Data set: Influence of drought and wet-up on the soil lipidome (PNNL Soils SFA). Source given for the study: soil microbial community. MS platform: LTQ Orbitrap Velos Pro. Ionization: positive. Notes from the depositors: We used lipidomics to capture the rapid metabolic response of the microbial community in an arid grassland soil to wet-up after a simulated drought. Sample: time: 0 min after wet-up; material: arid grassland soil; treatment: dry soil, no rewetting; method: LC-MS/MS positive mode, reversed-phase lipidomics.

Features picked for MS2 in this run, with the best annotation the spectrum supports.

add_spectrum(spectrum="F1", precursor_mz=377.1950, z="1+", rt_seconds=145, mz_values=[205.0854, 215.1060, 228.1589, 233.1167, 247.1323, 257.1166, 275.1273, 285.1112, 287.1272, 289.1428, 303.1216, 313.1796, 317.1740, 331.1894, 341.1740, 343.1898, 359.1840, 377.1945], intensity_values=[18.3, 19.0, 24.5, 36.6, 20.7, 52.9, 87.0, 22.7, 24.4, 54.6, 34.6, 30.5, 26.5, 77.6, 62.2, 23.3, 100.0, 84.7], ann=["C12H13O3+", "C14H15O2+", "", "C14H17O3+", "C15H19O3+", "C16H17O3+", "C16H19O4+", "", "C17H19O4+ (C4H10O2 lost)", "C17H21O4+ (C4H8O2 lost)", "C17H19O5+ (C4H10O lost)", "C20H25O3+ (CH2O2 + H2O lost)", "C19H25O4+ (C2H4O2 lost)", "C20H27O4+ (CH2O2 lost)", "C21H25O4+ (2 H2O lost)", "", "C21H27O5+ (H2O lost)", "precursor"])
Annotation: Composition C21H29O6+; not identified further.

add_spectrum(spectrum="F2", precursor_mz=319.1895, z="1+", rt_seconds=177, mz_values=[123.1166, 177.0542, 189.1272, 193.0857, 195.0649, 209.0805, 231.1011, 231.1376, 233.1168, 235.0961, 245.1167, 249.1117, 249.1482, 251.1274, 263.1272, 283.1688, 301.1790, 319.1894], intensity_values=[7.6, 15.6, 18.3, 7.8, 88.1, 9.5, 8.3, 11.1, 22.7, 19.5, 32.0, 20.7, 8.7, 43.8, 52.0, 14.6, 62.2, 100.0], ann=["C9H15+", "C10H9O3+", "C13H17O+", "C11H13O3+", "C10H11O4+", "C11H13O4+", "C14H15O3+ (C5H12O lost)", "C15H19O2+ (C4H8O2 lost)", "C14H17O3+ (C5H10O lost)", "C13H15O4+ (C6H12 lost)", "C15H17O3+ (C4H10O lost)", "C14H17O4+ (C5H10 lost)", "C15H21O3+ (C4H6O lost)", "C14H19O4+ (C5H8 lost)", "C15H19O4+ (C4H8 lost)", "C19H23O2+ (2 H2O lost)", "C19H25O3+ (H2O lost)", "precursor"])
Annotation: Composition C19H27O4+; not identified further.

add_spectrum(spectrum="F3", precursor_mz=345.2052, z="1+", rt_seconds=185, mz_values=[97.0644, 135.0802, 205.0858, 219.1378, 243.1378, 249.1482, 257.1168, 259.1330, 261.1483, 271.1326, 275.1276, 277.1432, 289.1432, 309.1847, 313.0340, 327.1951, 330.0363, 345.2053], intensity_values=[5.5, 5.2, 3.8, 5.9, 9.5, 5.1, 5.0, 3.8, 21.5, 8.5, 12.5, 5.5, 19.7, 5.7, 8.4, 31.8, 8.4, 100.0], ann=["C6H9O+", "C9H11O+", "C12H13O3+", "C14H19O2+", "C16H19O2+", "C15H21O3+ (C6H8O lost)", "C16H17O3+ (C5H12O lost)", "C16H19O3+ (C5H10O lost)", "C16H21O3+ (C5H8O lost)", "C17H19O3+ (C4H10O lost)", "C16H19O4+ (C5H10 lost)", "C16H21O4+ (C5H8 lost)", "C17H21O4+ (C4H8 lost)", "C21H25O2+ (2 H2O lost)", "", "C21H27O3+ (H2O lost)", "", "precursor"])
Annotation: Composition C21H29O4+; not identified further.

add_spectrum(spectrum="F4", precursor_mz=228.1951, z="1+", rt_seconds=191, mz_values=[93.0694, 95.0851, 97.1007, 109.1008, 111.0802, 119.0851, 123.1166, 133.1009, 135.1165, 137.0959, 147.1166, 149.1322, 151.1479, 175.1478, 193.1582, 210.1848, 211.1687, 228.1949], intensity_values=[8.6, 85.8, 26.1, 74.4, 9.9, 18.4, 14.1, 25.8, 8.1, 12.8, 13.8, 11.2, 15.6, 100.0, 40.1, 80.2, 15.3, 36.0], ann=["C7H9+", "C7H11+", "C7H13+", "C8H13+", "C7H11O+", "C9H11+", "C9H15+", "C10H13+ (C3H13NO2 lost)", "C10H15+ (C3H11NO2 lost)", "", "C11H15+ (C2H11NO2 lost)", "C11H17+ (C2H9NO2 lost)", "C11H19+ (C2H7NO2 lost)", "C13H19+ (2 H2O + NH3 lost)", "C13H21O+ (H2O + NH3 lost)", "C13H24NO+ (H2O lost)", "C13H23O2+ (NH3 lost)", "precursor"])
Annotation: Composition C13H26NO2+; not identified further. Likely class: Fatty Acyls.

add_spectrum(spectrum="F5", precursor_mz=429.2627, z="1+", rt_seconds=193, mz_values=[285.1840, 309.1846, 325.1788, 327.1950, 341.1772, 341.2085, 343.1896, 345.2053, 353.2097, 355.1903, 361.1996, 381.2413, 383.2559, 387.2175, 393.2409, 411.2518, 412.0687, 429.2632], intensity_values=[5.6, 7.3, 6.8, 18.1, 8.1, 8.9, 29.2, 16.4, 9.9, 8.6, 14.8, 14.8, 7.4, 5.7, 19.4, 64.6, 16.3, 100.0], ann=["C19H25O2+", "C21H25O2+", "C21H25O3+", "C21H27O3+", "", "", "C21H27O4+ (C5H10O lost)", "C21H29O4+ (C5H8O lost)", "C23H29O3+ (C3H8O2 lost)", "C22H27O4+ (C4H10O lost)", "C21H29O5+ (C5H8 lost)", "C25H33O3+ (CH4O2 lost)", "C25H35O3+ (CH2O2 lost)", "", "C26H33O3+ (2 H2O lost)", "C26H35O4+ (H2O lost)", "", "precursor"])
Annotation: Composition C26H37O5+; not identified further.

add_spectrum(spectrum="F6", precursor_mz=417.2625, z="1+", rt_seconds=204, mz_values=[149.1322, 273.1478, 301.1434, 311.1998, 313.1793, 325.1788, 329.2105, 331.1899, 339.1947, 343.1898, 353.2463, 357.2055, 363.2309, 371.2569, 381.2415, 399.2523, 417.2635], intensity_values=[2.7, 4.2, 2.7, 3.6, 3.1, 6.2, 5.9, 2.1, 5.6, 19.2, 3.1, 2.0, 6.5, 3.3, 100.0, 67.8, 31.0], ann=["C11H17+", "C17H21O3+", "", "C21H27O2+", "", "", "C21H29O3+ (C4H8O2 lost)", "", "", "", "C24H33O2+ (CH2O2 + H2O lost)", "", "C25H31O2+ (3 H2O lost)", "C24H35O3+ (CH2O2 lost)", "C25H33O3+ (2 H2O lost)", "C25H35O4+ (H2O lost)", "precursor"])
Annotation: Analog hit: 12-Ketolithocholic acid | CC(CCC(=O)O)C1CCC2C3CCC4CC(O)CCC4(C)C3CC(=O)C12C | [M+H-H2O]+ | delta +43.9898 | +CO2. Ion formula C25H37O5+. The scaffold is a hypothesis.

add_spectrum(spectrum="F7", precursor_mz=421.2936, z="1+", rt_seconds=236, mz_values=[149.1322, 283.2051, 299.2003, 301.2156, 313.2154, 319.2261, 357.2779, 367.2622, 385.2732, 403.2834, 421.2899], intensity_values=[2.7, 2.1, 2.4, 11.5, 2.4, 6.6, 3.3, 5.3, 21.6, 100.0, 43.9], ann=["", "", "", "C20H29O2+", "", "C20H31O3+", "", "C25H35O2+ (3 H2O lost)", "C25H37O3+ (2 H2O lost)", "C25H39O4+ (H2O lost)", "precursor"])
Annotation: Composition C25H41O5+; not identified further.

add_spectrum(spectrum="F8", precursor_mz=461.3045, z="1+", rt_seconds=258, mz_values=[121.1009, 133.1009, 135.1166, 147.1167, 149.1322, 307.2408, 311.1640, 313.1785, 325.1788, 327.1959, 335.2361, 377.2444, 391.2277, 405.2422, 419.2575, 433.3091, 443.2926, 461.3044], intensity_values=[5.8, 6.7, 6.0, 7.3, 8.9, 5.2, 3.4, 3.8, 3.7, 4.2, 6.3, 8.7, 5.3, 7.9, 12.5, 3.9, 13.6, 100.0], ann=["C9H13+", "C10H13+", "C10H15+", "C11H15+", "C11H17+", "C23H31+", "C20H23O3+", "C20H25O3+", "C21H25O3+", "C21H27O3+", "C24H31O+", "", "", "C27H33O3+ (C4H8 lost)", "C28H35O3+ (C3H6 lost)", "C30H41O2+ (CO lost)", "C31H39O2+ (H2O lost)", "precursor"])
Annotation: Best ion formula, uncertain: C31H41O3+. May be an in-source fragment.

add_spectrum(spectrum="F9", precursor_mz=348.2732, z="1+", rt_seconds=337, mz_values=[103.0385, 104.0701, 180.0862, 242.2472, 300.2526, 348.2734], intensity_values=[64.5, 7.3, 4.5, 2.0, 10.2, 100.0], ann=["C4H7O3+", "C4H10NO2+", "C6H14NO5+", "", "C17H34NO3+ (CH4O2 lost)", "precursor"])
Annotation: Best ion formula, uncertain: C18H38NO5+.

add_spectrum(spectrum="F10", precursor_mz=796.5405, z="1+", rt_seconds=338, mz_values=[121.0643, 131.0698, 133.0855, 147.0800, 149.0956, 163.1115, 165.0905, 167.1062, 175.0962, 177.1116, 191.1061, 193.1217, 209.1167, 233.1892, 259.2048, 275.2367, 277.2153, 321.2414], intensity_values=[18.2, 11.0, 100.0, 18.3, 7.3, 4.3, 20.8, 3.8, 7.9, 22.9, 7.1, 4.6, 7.0, 58.5, 8.9, 3.9, 85.4, 5.8], ann=["C8H9O+", "C6H11O3+", "C6H13O3+", "C10H11O+", "C10H13O+", "C11H15O+", "C10H13O2+", "", "C8H15O4+", "C8H17O4+", "C12H15O2+", "C12H17O2+", "C12H17O3+", "C16H25O+", "C18H27O+", "", "C18H29O2+", "C20H33O3+"])
Annotation: C40H78NO14+; most likely C40H74O14 as [M+NH4]+. No structure assigned.
Possible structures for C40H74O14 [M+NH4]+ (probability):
- Triton X-100.13, CC(C)(C)CC(C)(C)c1ccc(OCCOCCOCCOCCOCCOCCOCCOCCOCCOCCOCCOCCOCCO)cc1, p=0.46
- CCCCCCCCc1ccc(OCCOCCOCCOCCOCCOCCOCCOCCOCCOCCOCCOCCOCCO)cc1, p=0.13
- other, p=0.41

add_spectrum(spectrum="F11", precursor_mz=664.4613, z="1+", rt_seconds=350, mz_values=[121.0645, 131.0700, 133.0857, 147.0802, 149.0959, 163.1114, 165.0907, 175.0962, 177.1118, 191.1063, 209.1169, 211.1323, 233.1895, 259.2053, 275.2361, 277.2156, 321.2417, 496.2697], intensity_values=[22.2, 8.4, 100.0, 16.3, 5.3, 4.2, 27.1, 4.4, 24.1, 6.7, 9.7, 3.9, 55.1, 8.6, 4.2, 91.7, 5.2, 4.6], ann=["C8H9O+", "C6H11O3+", "C6H13O3+", "C10H11O+", "C10H13O+", "C11H15O+", "C10H13O2+", "C8H15O4+", "C8H17O4+", "C12H15O2+", "C12H17O3+", "", "C16H25O+", "C18H27O+", "C19H31O+", "C18H29O2+", "C20H33O3+", ""])
Annotation: C34H66NO11+; most likely C34H62O11 as [M+NH4]+. No structure assigned.
Possible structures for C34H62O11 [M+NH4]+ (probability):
- Oxtoxynol-10, CC(C)(C)CC(C)(C)c1ccc(OCCOCCOCCOCCOCCOCCOCCOCCOCCOCCO)cc1, p=0.47
- CCCCCCCCc1ccc(OCCOCCOCCOCCOCCOCCOCCOCCOCCOCCO)cc1, p=0.09
- CCCCCC(C)(C)c1ccc(OCCOCCOCCOCCOCCOCCOCCOCCOCCOCCO)cc1, p=0.03
- other, p=0.41

add_spectrum(spectrum="F12", precursor_mz=708.4870, z="1+", rt_seconds=353, mz_values=[121.0643, 131.0699, 133.0856, 147.0800, 149.0956, 165.0906, 167.1062, 175.0960, 177.1116, 191.1061, 193.1219, 209.1168, 233.1893, 259.2046, 275.2370, 277.2154, 321.2418, 708.4956], intensity_values=[17.0, 9.4, 100.0, 14.7, 7.0, 21.9, 3.6, 5.0, 23.1, 5.4, 3.6, 7.9, 52.3, 8.0, 3.8, 86.7, 5.6, 7.1], ann=["C8H9O+", "C6H11O3+", "C6H13O3+", "C10H11O+", "C10H13O+", "C10H13O2+", "", "C8H15O4+", "C8H17O4+", "C12H15O2+", "", "C12H17O3+", "C16H25O+", "C18H27O+", "", "C18H29O2+", "C20H33O3+", "precursor"])
Annotation: C36H70NO12+; most likely C36H66O12 as [M+NH4]+. No structure assigned.
Possible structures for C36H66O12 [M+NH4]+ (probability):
- Octoxynol-11, CC(C)(C)CC(C)(C)c1ccc(OCCOCCOCCOCCOCCOCCOCCOCCOCCOCCOCCO)cc1, p=0.44
- CCCCCCCCc1ccc(OCCOCCOCCOCCOCCOCCOCCOCCOCCOCCOCCO)cc1, p=0.20
- other, p=0.36

add_spectrum(spectrum="F13", precursor_mz=620.4353, z="1+", rt_seconds=356, mz_values=[121.0644, 131.0701, 133.0857, 147.0801, 149.0957, 163.1113, 165.0907, 167.1064, 175.0961, 177.1118, 191.1063, 209.1168, 221.1379, 233.1895, 259.2053, 277.2155, 321.2418, 491.2837], intensity_values=[21.8, 6.7, 100.0, 15.3, 5.1, 3.5, 33.2, 3.5, 4.2, 26.3, 5.5, 12.8, 3.8, 50.3, 7.9, 93.6, 7.8, 4.2], ann=["C8H9O+", "C6H11O3+", "C6H13O3+", "C10H11O+", "C10H13O+", "", "C10H13O2+", "", "C8H15O4+", "C8H17O4+", "C12H15O2+", "C12H17O3+", "", "C16H25O+", "C18H27O+", "C18H29O2+", "C20H33O3+", "C24H43O10+"])
Annotation: C32H62NO10+; most likely C32H58O10 as [M+NH4]+. No structure assigned. Likely class: Benzene and substituted derivatives.
Possible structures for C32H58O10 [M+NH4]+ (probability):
- Igepal CA, CC(C)(C)CC(C)(C)c1ccc(OCCOCCOCCOCCOCCOCCOCCOCCOCCO)cc1, p=0.44
- CCCCCCCCc1ccc(OCCOCCOCCOCCOCCOCCOCCOCCOCCO)cc1, p=0.14
- other, p=0.42

add_spectrum(spectrum="F14", precursor_mz=698.4678, z="1+", rt_seconds=362, mz_values=[186.1482, 196.1327, 214.1433, 314.1953, 414.2470, 427.2789, 527.3316, 640.4152, 698.4662], intensity_values=[4.2, 100.0, 51.2, 7.5, 2.6, 18.2, 42.1, 22.1, 16.5], ann=["C10H20NO2+", "C11H18NO2+", "C11H20NO3+", "C16H28NO5+", "", "C22H39N2O6+", "C27H47N2O8+", "C33H58N3O9+ (C2H6N2 lost)", "precursor"])
Annotation: Composition C35H64N5O9+; not identified further. This ion alone may not settle the call.

add_spectrum(spectrum="F15", precursor_mz=461.3042, z="1+", rt_seconds=371, mz_values=[109.1009, 121.1008, 149.1321, 299.1635, 307.2414, 309.1479, 335.2359, 339.1942, 351.1946, 363.1953, 377.2445, 391.2265, 405.2417, 418.2493, 419.2571, 433.3088, 443.2932, 461.3042], intensity_values=[2.5, 3.3, 2.5, 2.6, 2.4, 4.5, 12.9, 4.7, 19.7, 2.4, 4.8, 4.9, 8.6, 3.7, 12.6, 2.3, 9.5, 100.0], ann=["C8H13+", "C9H13+", "C11H17+", "C19H23O3+", "C23H31+", "C20H21O3+", "C24H31O+", "C22H27O3+", "C23H27O3+", "C24H27O3+ (C7H14 lost)", "", "C26H31O3+ (C5H10 lost)", "C27H33O3+ (C4H8 lost)", "C28H34O3+•", "C28H35O3+ (C3H6 lost)", "C30H41O2+ (CO lost)", "C31H39O2+ (H2O lost)", "precursor"])
Annotation: Level 4: C31H41O3+.

add_spectrum(spectrum="F16", precursor_mz=722.5038, z="1+", rt_seconds=385, mz_values=[121.0645, 126.1274, 131.0700, 133.0857, 147.0801, 149.0959, 163.1116, 165.0907, 175.0960, 177.1118, 191.1066, 193.1220, 209.1167, 247.2052, 273.2209, 289.2520, 291.2313, 722.5071], intensity_values=[14.5, 8.2, 9.0, 100.0, 12.1, 5.6, 4.7, 17.7, 4.7, 23.1, 4.3, 3.9, 5.9, 53.8, 8.1, 4.3, 74.8, 3.5], ann=["C8H9O+", "", "C6H11O3+", "C6H13O3+", "C10H11O+", "C10H13O+", "C11H15O+", "C10H13O2+", "C8H15O4+", "C8H17O4+", "C12H15O2+", "", "C12H17O3+", "C17H27O+", "C19H29O+", "C20H33O+", "C19H31O2+", "precursor"])
Annotation: Composition C37H72NO12+; not identified further.

add_spectrum(spectrum="F17", precursor_mz=726.4995, z="1+", rt_seconds=405, mz_values=[100.1115, 196.1330, 200.1643, 210.1485, 214.1435, 228.1590, 314.1961, 328.2114, 414.2478, 428.2635, 441.2950, 455.3102, 541.3479, 555.3633, 668.4482, 726.4984], intensity_values=[4.0, 40.6, 3.8, 100.0, 20.2, 44.5, 5.1, 8.0, 2.3, 3.3, 15.1, 7.7, 37.3, 14.1, 21.3, 16.5], ann=["", "C11H18NO2+", "", "C12H20NO2+", "C11H20NO3+", "C12H22NO3+", "", "", "", "", "C23H41N2O6+", "C24H43N2O6+", "C28H49N2O8+", "C29H51N2O8+", "C35H62N3O9+ (C2H6N2 lost)", "precursor"])
Annotation: Composition C37H68N5O9+; not identified further. This ion alone may not settle the call.

add_spectrum(spectrum="F18", precursor_mz=458.3463, z="1+", rt_seconds=423, mz_values=[115.0862, 120.0806, 121.0645, 133.0857, 147.0802, 149.0960, 165.0907, 177.1119, 209.1169, 227.1276, 247.2052, 271.1537, 290.2701, 291.2314, 315.1795, 318.1637, 390.2365, 441.3201], intensity_values=[4.8, 4.2, 54.7, 86.7, 9.3, 3.6, 75.0, 16.0, 36.9, 8.9, 28.0, 8.2, 4.3, 45.0, 100.0, 5.2, 3.6, 7.3], ann=["", "", "C8H9O+", "", "C10H11O+", "", "C10H13O2+", "", "C12H17O3+", "C12H19O4+", "C17H27O+", "C14H23O5+", "", "", "C16H27O6+", "", "", "C25H45O6+ (NH3 lost)"])
Annotation: C25H48NO6+; most likely C25H44O6 as [M+NH4]+. No structure assigned.
Possible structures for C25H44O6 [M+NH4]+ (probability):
- CCCCCCC(C)(C)c1ccc(OCCOCCOCCOCCOCCO)cc1, p=0.43
- CCCCCCCCCc1ccc(OCCOCCOCCOCCOCCO)cc1, p=0.11
- CCCCCC(C)(CC)c1ccc(OCCOCCOCCOCCOCCO)cc1, p=0.04
- CCC(C)CCC(CC)c1ccc(OCCOCCOCCOCCOCCO)cc1, p=0.04
- other, p=0.38

add_spectrum(spectrum="F19", precursor_mz=702.5352, z="1+", rt_seconds=434, mz_values=[97.1009, 99.1164, 111.1163, 113.1320, 117.0907, 127.1481, 131.0700, 133.0857, 161.1167, 175.0963, 177.1118, 183.2099, 221.1380, 271.2625, 315.2896], intensity_values=[2.8, 2.5, 3.4, 3.9, 12.1, 2.7, 5.8, 100.0, 2.2, 3.3, 30.8, 4.5, 6.6, 3.8, 2.8], ann=["", "", "", "", "C6H13O2+", "", "C6H11O3+", "C6H13O3+", "", "", "C8H17O4+", "C13H27+", "C10H21O5+", "", ""])
Annotation: C35H76NO12+; most likely C35H72O12 as [M+NH4]+. No structure assigned. Likely class: Organooxygen compounds.
Possible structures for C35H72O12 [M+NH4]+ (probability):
- CCCCCCCCCCCCCOCCOCCOCCOCCOCCOCCOCCOCCOCCOCCOCCO, p=0.13
- CC(C)CCCCCCCCCCOCCOCCOCCOCCOCCOCCOCCOCCOCCOCCOCCO, p=0.11
- other, p=0.76

add_spectrum(spectrum="F20", precursor_mz=658.5087, z="1+", rt_seconds=436, mz_values=[97.1007, 99.1163, 111.1164, 113.1321, 117.0907, 127.1479, 131.0699, 133.0856, 175.0960, 177.1116, 183.2099, 221.1378], intensity_values=[3.4, 2.0, 4.7, 2.9, 11.7, 2.5, 4.7, 100.0, 2.6, 29.2, 3.7, 3.9], ann=["", "", "C8H15+", "", "C6H13O2+", "", "C6H11O3+", "C6H13O3+", "", "C8H17O4+", "", ""])
Annotation: C33H72NO11+; most likely C33H68O11 as [M+NH4]+. No structure assigned.
Possible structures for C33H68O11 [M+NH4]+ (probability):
- CC(C)CCCCCCCCCCOCCOCCOCCOCCOCCOCCOCCOCCOCCOCCO, p=0.24
- C13-Alcohol-10-ethoxylate, CCCCCCCCCCCCCOCCOCCOCCOCCOCCOCCOCCOCCOCCOCCO, p=0.20
- other, p=0.56

add_spectrum(spectrum="F21", precursor_mz=335.1843, z="1+", rt_seconds=441, mz_values=[99.0436, 107.0851, 109.0645, 111.0801, 123.0802, 125.0958, 135.0801, 147.0801, 153.0908, 165.0906, 171.1013, 335.1844], intensity_values=[33.3, 4.6, 3.8, 25.8, 4.5, 3.8, 2.8, 100.0, 19.3, 9.5, 14.5, 22.5], ann=["C5H7O2+", "C8H11+", "", "C7H11O+", "C8H11O+", "", "", "C10H11O+", "C9H13O2+", "C10H13O2+", "C9H15O3+", "precursor"])
Annotation: Best ion formula, uncertain: C19H27O5+.

add_spectrum(spectrum="F22", precursor_mz=702.5348, z="1+", rt_seconds=464, mz_values=[97.1007, 111.1165, 117.0906, 131.0699, 133.0856, 175.0961, 177.1117, 183.2104, 221.1381, 271.2631], intensity_values=[4.4, 4.2, 12.7, 3.9, 100.0, 3.1, 26.0, 2.3, 3.7, 3.0], ann=["C7H13+", "C8H15+", "C6H13O2+", "", "C6H13O3+", "", "C8H17O4+", "", "", ""])
Annotation: C35H76NO12+; most likely C35H72O12 as [M+NH4]+. No structure assigned. Likely class: Organooxygen compounds.
Possible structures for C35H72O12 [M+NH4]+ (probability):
- CCCCCCCCCCCCCOCCOCCOCCOCCOCCOCCOCCOCCOCCOCCOCCO, p=0.18
- CC(C)CCCCCCCCCCOCCOCCOCCOCCOCCOCCOCCOCCOCCOCCOCCO, p=0.11
- other, p=0.71

add_spectrum(spectrum="F23", precursor_mz=658.5089, z="1+", rt_seconds=468, mz_values=[97.1005, 111.1164, 117.0907, 131.0699, 133.0856, 175.0963, 177.1117, 221.1377], intensity_values=[3.5, 3.2, 11.6, 3.7, 100.0, 2.2, 25.1, 2.6], ann=["", "", "C6H13O2+", "", "C6H13O3+", "", "C8H17O4+", ""])
Annotation: C33H72NO11+; most likely C33H68O11 as [M+NH4]+. No structure assigned. Likely class: Organooxygen compounds.
Possible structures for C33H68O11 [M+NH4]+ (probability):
- CC(C)CCCCCCCCCCOCCOCCOCCOCCOCCOCCOCCOCCOCCOCCO, p=0.24
- C13-Alcohol-10-ethoxylate, CCCCCCCCCCCCCOCCOCCOCCOCCOCCOCCOCCOCCOCCOCCO, p=0.20
- other, p=0.56

add_spectrum(spectrum="F24", precursor_mz=530.3461, z="1+", rt_seconds=469, mz_values=[91.0537, 109.0644, 111.0801, 125.0958, 127.0751, 129.0907, 133.1008, 147.0802, 149.0957, 153.0907, 171.1012, 189.1118, 196.1412], intensity_values=[3.3, 2.6, 7.1, 3.1, 5.3, 2.4, 100.0, 3.8, 30.2, 12.8, 36.0, 22.6, 2.7], ann=["", "", "C7H11O+", "", "C7H11O2+", "", "C10H13+", "", "C10H13O+", "C9H13O2+", "C9H15O3+", "C9H17O4+", ""])
Annotation: Composition C31H48NO6+; not identified further.

add_spectrum(spectrum="F25", precursor_mz=522.3547, z="1+", rt_seconds=478, mz_values=[104.1066, 184.0729, 258.1095, 339.2884, 504.3438, 522.3546], intensity_values=[47.9, 100.0, 2.7, 3.2, 11.8, 22.4], ann=["C5H14NO+", "C5H15NO4P+", "", "", "C26H51NO6P+ (H2O lost)", "precursor"])
Annotation: Lipid: LPC 18:1 (C26H52NO7P, [M+H]+).

add_spectrum(spectrum="F26", precursor_mz=482.4034, z="1+", rt_seconds=498, mz_values=[97.1005, 104.1066, 111.1163, 117.0908, 133.0857, 177.1118, 183.2099, 184.0730, 195.1225, 221.1387, 239.1486, 271.2622, 283.1746, 327.2889, 465.3787, 482.4067], intensity_values=[3.3, 26.8, 2.8, 3.4, 100.0, 26.3, 2.0, 4.4, 6.9, 2.3, 7.0, 3.6, 26.2, 4.5, 5.2, 3.3], ann=["", "", "", "", "", "", "", "", "C8H19O5+", "", "C10H23O6+", "", "C12H27O7+", "", "C25H53O7+ (NH3 lost)", "precursor"])
Annotation: Composition C25H56NO7+; not identified further.

add_spectrum(spectrum="F27", precursor_mz=438.3779, z="1+", rt_seconds=510, mz_values=[97.1005, 109.1009, 111.1159, 133.0856, 138.0909, 147.0801, 148.0834, 151.0961, 177.1116, 191.1793, 195.1222, 234.0848, 239.1483, 266.2833, 284.2938, 385.3094, 420.3001, 421.3508], intensity_values=[3.4, 3.2, 3.0, 100.0, 2.8, 62.7, 33.7, 8.2, 18.9, 2.7, 9.6, 3.0, 48.3, 11.5, 3.8, 2.9, 4.8, 7.3], ann=["", "", "", "", "", "C10H11O+", "", "C6H15O4+", "", "", "C8H19O5+", "", "C10H23O6+", "", "", "", "", "C23H49O6+ (NH3 lost)"])
Annotation: C23H52NO6+; most likely C23H48O6 as [M+NH4]+. No structure assigned.
Possible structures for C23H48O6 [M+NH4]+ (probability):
- 2-[2-[2-[2-(2-tridecoxyethoxy)ethoxy]ethoxy]ethoxy]ethanol, CCCCCCCCCCCCCOCCOCCOCCOCCOCCO, p=0.45
- other, p=0.55

add_spectrum(spectrum="F28", precursor_mz=626.4251, z="1+", rt_seconds=517, mz_values=[125.0594, 125.0958, 139.1114, 143.0700, 153.1270, 163.1114, 181.1219, 195.1376, 199.1324, 213.1482, 397.2573], intensity_values=[3.3, 2.0, 2.4, 9.7, 2.2, 3.3, 16.1, 12.0, 100.0, 24.1, 3.5], ann=["", "", "", "C7H11O3+", "", "", "C11H17O2+", "C12H19O2+", "C11H19O3+", "C12H21O3+", ""])
Annotation: C34H60NO9+; most likely C34H56O9 as [M+NH4]+. No structure assigned.
Possible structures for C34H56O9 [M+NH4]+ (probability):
- CCC1CC2CCC(O2)C(C)C(=O)OC(C(C)C)CC2CCC(O2)C(C)C(=O)OC(CC)CC2CCC(O2)C(C)C(=O)O1 (in silico), p=0.07
- CCC1CC2CCC(O2)C(CC)C(=O)OC(CC)CC2CCC(O2)C(C)C(=O)OC(CC)CC2CCC(O2)C(C)C(=O)O1 (in silico), p=0.03
- other, p=0.90

add_spectrum(spectrum="F29", precursor_mz=484.4715, z="1+", rt_seconds=563, mz_values=[95.0851, 97.1007, 109.1008, 111.1165, 123.1164, 125.1324, 135.1165, 137.1321, 147.0801, 148.0832, 151.1474, 326.3413, 360.1854, 403.4298, 448.4528, 466.2994, 466.4627, 484.4703], intensity_values=[100.0, 77.5, 87.6, 51.8, 68.8, 22.1, 15.1, 47.8, 50.6, 27.4, 26.6, 17.5, 20.1, 15.5, 18.8, 22.7, 27.9, 17.3], ann=["C7H11+", "C7H13+", "C8H13+", "C8H15+", "C9H15+", "C9H17+", "C10H15+", "C10H17+", "", "", "C11H19+", "C21H44NO+", "", "C29H55+ (CH7NO3 lost)", "", "", "", "precursor"])
Annotation: Best ion formula, uncertain: C30H62NO3+. This ion alone may not settle the call.
